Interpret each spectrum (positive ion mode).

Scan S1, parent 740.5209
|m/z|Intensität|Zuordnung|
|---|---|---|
|313.2722|123||
|599.5029|1000|C39H67O4+|
|740.5222|578|C41H75NO8P+ (precursor)|
Identity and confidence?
Composition C41H75NO8P+; not identified further. (p = 1.00). Retention 6.4 min.

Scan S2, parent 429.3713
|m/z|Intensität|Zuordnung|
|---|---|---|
|139.0764|14|C8H11O2+|
|149.0937|14||
|151.0785|29||
|163.1122|59|C11H15O+|
|165.0916|333|C10H13O2+|
|165.1143|15||
|175.0735|46||
|177.0941|77||
|191.1104|96||
|205.1197|50||
|219.1325|103||
|429.3747|1000|C29H49O2+ (precursor)|
What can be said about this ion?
Composition C29H49O2+; not identified further. (p = 0.99). Retention 6.3 min.

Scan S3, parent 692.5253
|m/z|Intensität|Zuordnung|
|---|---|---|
|86.1012|17||
|124.9978|14||
|184.0739|523|C5H15NO4P+|
|185.0773|69||
|186.0779|91||
|692.5195|1000|C37H75NO8P+ (precursor)|
Which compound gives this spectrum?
Ion C37H75NO8P+, likely [M+H]+ of C37H74NO8P; structure open. Class: Glycerophospholipids. (p = 1.00). Retention 5.5 min.

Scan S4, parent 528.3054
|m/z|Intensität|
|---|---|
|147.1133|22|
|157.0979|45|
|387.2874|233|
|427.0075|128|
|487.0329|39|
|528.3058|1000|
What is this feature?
LPE 22:5, C27H46NO7P, [M+H]+; lysophosphatidylethanolamine by its class-specific fragments. Retention 1.5 min.

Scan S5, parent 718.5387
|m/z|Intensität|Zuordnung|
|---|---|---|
|184.0728|556|C5H15NO4P+|
|577.5177|1000|C37H69O4+|
Best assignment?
Composition C39H77NO8P+; not identified further. Class: Glycerophospholipids. (p = 0.99). Retention 6.8 min.

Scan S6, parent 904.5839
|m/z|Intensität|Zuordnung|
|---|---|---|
|341.3047|77|C21H41O3+|
|600.5300|26||
|627.5366|1000|C41H71O4+|
|844.5074|22||
|887.5628|122|C47H84O13P+|
|904.5954|74|C47H87NO13P+ (precursor)|
What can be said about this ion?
PI 38:4, C47H83O13P, [M+NH4]+; phosphatidylinositol by its class-specific fragments. Sum composition; the individual chains are not resolved. Retention 6.0 min.

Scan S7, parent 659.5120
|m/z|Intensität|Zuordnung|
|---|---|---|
|125.0017|26||
|184.0736|460|C5H15NO4P+|
|599.3010|38||
|599.4329|222|C33H62NO6P+•|
|657.4116|27||
|659.5115|1000|C36H72N2O6P+ (precursor)|
What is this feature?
sphingomyelin; SM 31:2;O2; C36H71N2O6P; [M+H]+. Only the total of carbons and double bonds is known. Retention 4.1 min.

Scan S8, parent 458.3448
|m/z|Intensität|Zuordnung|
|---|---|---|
|71.0902|44||
|85.1047|43||
|89.0611|79||
|121.0659|143|C8H9O+|
|133.0868|92||
|157.0186|37||
|165.0920|104|C10H13O2+|
|177.1127|45||
|209.1194|63||
|227.1245|25||
|247.2034|54||
|291.2311|99||
|291.2553|40||
|315.1798|719|C16H27O6+|
|377.3401|23||
|441.3216|981|C25H45O6+|
|458.3483|1000|C25H48NO6+ (precursor)|
What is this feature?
Ion C25H48NO6+, likely [M+NH4]+ of C25H44O6; structure open. (p = 0.99). Retention 1.6 min.
Candidates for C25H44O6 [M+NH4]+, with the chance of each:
- CCCCCCC(C)(C)c1ccc(OCCOCCOCCOCCOCCO)cc1, p=50%
- CCCCCCCCCc1ccc(OCCOCCOCCOCCOCCO)cc1, p=6%
- CCC(C)CCC(CC)c1ccc(OCCOCCOCCOCCOCCO)cc1, p=4%
- CCCCCC(C)(CC)c1ccc(OCCOCCOCCOCCOCCO)cc1, p=4%
- other, p=36%

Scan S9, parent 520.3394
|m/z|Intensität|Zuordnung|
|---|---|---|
|86.0991|29||
|104.1088|129||
|125.0004|43|C2H6O4P+|
|166.0623|14||
|184.0735|551|C5H15NO4P+|
|258.1099|17||
|337.2741|25|C21H37O3+|
|443.2545|13||
|502.3278|211|C26H49NO6P+|
|518.6957|29||
|520.3384|1000|C26H51NO7P+ (precursor)|
What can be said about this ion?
Composition C26H51NO7P+; not identified further. (p = 1.00). Retention 1.3 min.

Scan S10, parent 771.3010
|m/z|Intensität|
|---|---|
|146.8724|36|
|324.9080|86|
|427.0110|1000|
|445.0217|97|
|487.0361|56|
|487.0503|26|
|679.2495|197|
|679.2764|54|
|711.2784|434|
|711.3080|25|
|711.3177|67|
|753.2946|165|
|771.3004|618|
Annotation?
Not annotated. Retention 3.2 min.

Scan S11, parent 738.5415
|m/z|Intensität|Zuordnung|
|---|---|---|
|117.0683|8||
|133.1013|10||
|161.1283|8||
|184.0737|67|C5H15NO4P+|
|203.1813|14||
|269.2270|26|C20H29+|
|280.3022|28||
|293.2796|19||
|361.2736|389|C23H37O3+|
|378.2769|204|C19H41NO4P+|
|452.3082|10||
|484.2815|14||
|484.2898|25||
|580.5374|9||
|597.5244|118|C40H69O3+|
|597.5762|9||
|738.5417|1000|C42H77NO7P+ (precursor)|
Which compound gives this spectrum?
Composition C42H77NO7P+; not identified further. Class: Glycerophospholipids. (p = 1.00). Retention 6.9 min.

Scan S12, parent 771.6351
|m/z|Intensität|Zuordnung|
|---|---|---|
|125.0009|9||
|184.0738|376|C5H15NO4P+|
|185.0781|8||
|628.5350|27||
|629.5399|18|C36H74N2O4P+|
|630.5443|113||
|771.6331|1000|C44H88N2O6P+ (precursor)|
Annotation?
Lipid: SM 39:2;O2 (C44H87N2O6P, [M+H]+). Only the total of carbons and double bonds is known. Retention 6.9 min.

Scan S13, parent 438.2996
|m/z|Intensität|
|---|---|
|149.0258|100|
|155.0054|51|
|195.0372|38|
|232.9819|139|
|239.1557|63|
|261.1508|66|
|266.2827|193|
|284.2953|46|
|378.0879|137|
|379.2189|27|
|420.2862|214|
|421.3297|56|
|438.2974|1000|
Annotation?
No confident match or formula. Retention 2.1 min.

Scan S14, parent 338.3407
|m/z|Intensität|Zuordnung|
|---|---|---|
|55.0583|17||
|57.0737|19||
|69.0726|28||
|71.0880|11||
|81.0719|14||
|83.0873|26||
|95.0874|16||
|97.1022|29|C7H13+|
|109.1016|13|C8H13+|
|111.1175|12|C8H15+|
|121.1021|20|C9H13+|
|128.1073|11|C7H14NO+|
|135.1170|29|C10H15+|
|149.1327|26|C11H17+|
|163.1484|13|C12H19+|
|303.3045|101|C22H39+|
|321.3147|154|C22H41O+|
|338.3416|1000|C22H44NO+ (precursor)|
Annotation?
Composition C22H44NO+; not identified further. (p = 1.00). Retention 4.5 min.

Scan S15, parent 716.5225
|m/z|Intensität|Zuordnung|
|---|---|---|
|184.0736|70|C5H15NO4P+|
|575.5030|1000|C37H67O4+|
|716.5211|286|C39H75NO8P+ (precursor)|
What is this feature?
Composition C39H75NO8P+; not identified further. (p = 0.92). Retention 6.2 min.

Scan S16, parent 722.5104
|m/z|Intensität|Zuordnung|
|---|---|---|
|93.0747|19||
|121.1023|27|C9H13+|
|123.1145|13||
|133.1058|17||
|159.1154|29||
|171.1177|19|C13H15+|
|184.0712|63||
|201.1652|24|C15H21+|
|266.2835|21|C18H36N+|
|279.2647|29||
|336.2499|21||
|359.2588|358|C23H35O3+|
|361.2726|61|C23H37O3+|
|362.2432|22||
|364.2626|252||
|482.2646|35||
|581.4889|179||
|722.5119|1000|C41H73NO7P+ (precursor)|
Annotation?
Composition C41H73NO7P+; not identified further. Class: Glycerophospholipids. (p = 1.00). Retention 6.3 min.

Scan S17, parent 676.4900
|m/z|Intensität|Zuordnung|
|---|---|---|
|184.0730|644|C5H15NO4P+|
|453.1207|23||
|616.1735|238||
|621.2984|27||
|659.3232|68||
|676.4901|1000|C36H71NO8P+ (precursor)|
Identity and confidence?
Level 3: PC 28:1 | C36H70NO8P | [M+H]+. Retention 4.7 min.

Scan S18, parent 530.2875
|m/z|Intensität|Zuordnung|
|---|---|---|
|103.0402|61||
|104.1069|31||
|109.1017|23||
|124.9995|42|C2H6O4P+|
|125.0070|50||
|184.0741|250|C5H15NO4P+|
|184.0899|81||
|227.1818|45||
|269.2269|37||
|278.1250|75||
|316.9930|27||
|330.2769|82||
|389.2674|1000|C24H37O4+|
|471.2495|179|C24H40O7P+|
|479.1820|164||
|530.2856|888|C26H45NO8P+ (precursor)|
Best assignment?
Composition C26H45NO8P+; not identified further. Class: Glycerophospholipids. (p = 0.97). Retention 1.4 min.

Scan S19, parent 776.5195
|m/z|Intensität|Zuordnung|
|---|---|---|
|146.9811|19||
|184.0741|497||
|185.0780|77||
|186.0774|21||
|281.0504|15||
|355.0709|37||
|371.1019|20||
|503.1049|29||
|571.4727|19||
|593.4507|182||
|717.4476|224|C39H67NaO8P+|
|741.1879|18||
|746.5027|26||
|774.1080|33||
|776.5200|1000|C42H76NNaO8P+ (precursor)|
Best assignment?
Composition C42H76NNaO8P+; not identified further. (p = 0.93). Retention 5.4 min.

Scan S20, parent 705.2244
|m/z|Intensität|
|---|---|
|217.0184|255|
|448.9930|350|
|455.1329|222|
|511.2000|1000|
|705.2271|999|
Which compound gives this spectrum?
No confident match or formula. Retention 2.2 min.

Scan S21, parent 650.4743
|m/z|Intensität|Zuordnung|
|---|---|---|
|184.0751|524|C12H10NO+|
|185.0746|12||
|219.1680|26||
|414.2702|53||
|590.2374|63||
|605.3059|248||
|605.3312|106||
|605.3411|92||
|650.4800|1000|C34H69NO8P+ (precursor)|
Best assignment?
Lipid: PC 26:0 (C34H68NO8P, [M+H]+). Only the total of carbons and double bonds is known. Retention 4.6 min.

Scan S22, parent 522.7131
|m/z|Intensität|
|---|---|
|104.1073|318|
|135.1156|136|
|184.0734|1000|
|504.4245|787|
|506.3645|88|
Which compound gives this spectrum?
Unknown. Retention 2.4 min.

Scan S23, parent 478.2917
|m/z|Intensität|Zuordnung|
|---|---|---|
|337.2738|1000|C21H37O3+|
|337.3111|22||
|460.2748|115||
|478.2941|748|C23H45NO7P+ (precursor)|
Annotation?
Composition C23H45NO7P+; not identified further. Class: Glycerophospholipids. (p = 0.93). Retention 1.3 min.

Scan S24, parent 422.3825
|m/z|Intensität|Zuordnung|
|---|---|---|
|71.0897|34||
|85.1031|42||
|89.0617|137||
|127.1553|23||
|133.0893|80||
|151.0970|252|C6H15O4+|
|184.0769|34||
|195.0390|23||
|195.0479|21||
|255.2563|32||
|258.0109|32||
|319.2849|1000|C18H39O4+|
|319.3184|95||
|321.2106|118||
|405.3574|255|C23H49O5+|
|422.3812|262|C23H52NO5+ (precursor)|
Which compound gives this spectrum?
Ion C23H52NO5+, likely [M+NH4]+ of C23H48O5; structure open. Class: Organooxygen compounds. (p = 0.96). Retention 2.8 min.

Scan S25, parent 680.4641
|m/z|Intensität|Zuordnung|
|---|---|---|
|86.1040|31||
|125.0011|32||
|184.0736|1000|C5H15NO4P+|
|526.1879|61||
|581.2463|30||
|582.2422|130||
|583.2471|155||
|638.3098|243||
|638.3329|80||
|639.3142|474||
|659.2786|99||
Best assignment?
Level 3: PC O-30:6 | C38H66NO7P | [M+H]+. Sum composition; the individual chains are not resolved. Retention 2.6 min.

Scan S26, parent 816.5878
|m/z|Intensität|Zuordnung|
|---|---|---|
|125.0038|19||
|184.0732|279|C5H15NO4P+|
|758.5686|427||
|782.5701|20||
|807.5612|27||
|816.5906|1000|C48H83NO7P+ (precursor)|
What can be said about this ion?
ether phosphatidylcholine; PC O-40:8; C48H82NO7P; [M+H]+. Retention 6.1 min.

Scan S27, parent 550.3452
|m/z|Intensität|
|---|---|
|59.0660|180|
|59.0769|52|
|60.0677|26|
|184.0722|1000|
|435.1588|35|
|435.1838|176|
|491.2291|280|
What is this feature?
No annotation. Retention 1.8 min.

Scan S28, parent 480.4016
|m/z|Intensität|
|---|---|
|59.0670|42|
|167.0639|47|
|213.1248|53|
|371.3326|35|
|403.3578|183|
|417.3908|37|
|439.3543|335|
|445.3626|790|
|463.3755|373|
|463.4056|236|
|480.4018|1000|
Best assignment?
Not annotated. Retention 4.9 min.

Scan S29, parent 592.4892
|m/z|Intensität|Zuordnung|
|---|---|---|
|171.1021|36||
|265.2159|30||
|279.2314|94|C18H31O2+|
|291.2323|30||
|321.0264|26||
|377.0895|112||
|387.3620|28||
|389.3380|103||
|403.3583|221|C27H47O2+|
|433.1556|196||
|461.3635|83|C29H49O4+|
|475.3786|59|C30H51O4+|
|521.4356|79|C36H57O2+|
|539.4465|127|C36H59O3+|
|556.4380|37||
|557.4547|1000|C36H61O4+|
|575.2958|37||
|575.4649|747||
Which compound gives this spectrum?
Ion C36H66NO5+, likely [M+NH4]+ of C36H62O5; structure open. (p = 0.91). Retention 2.8 min.

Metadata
Organism listed for the study: Homo sapiens/Rattus norvegicus
Study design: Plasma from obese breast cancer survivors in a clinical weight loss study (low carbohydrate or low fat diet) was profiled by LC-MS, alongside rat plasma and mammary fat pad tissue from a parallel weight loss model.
Sample: method: QTOF positive mode
Data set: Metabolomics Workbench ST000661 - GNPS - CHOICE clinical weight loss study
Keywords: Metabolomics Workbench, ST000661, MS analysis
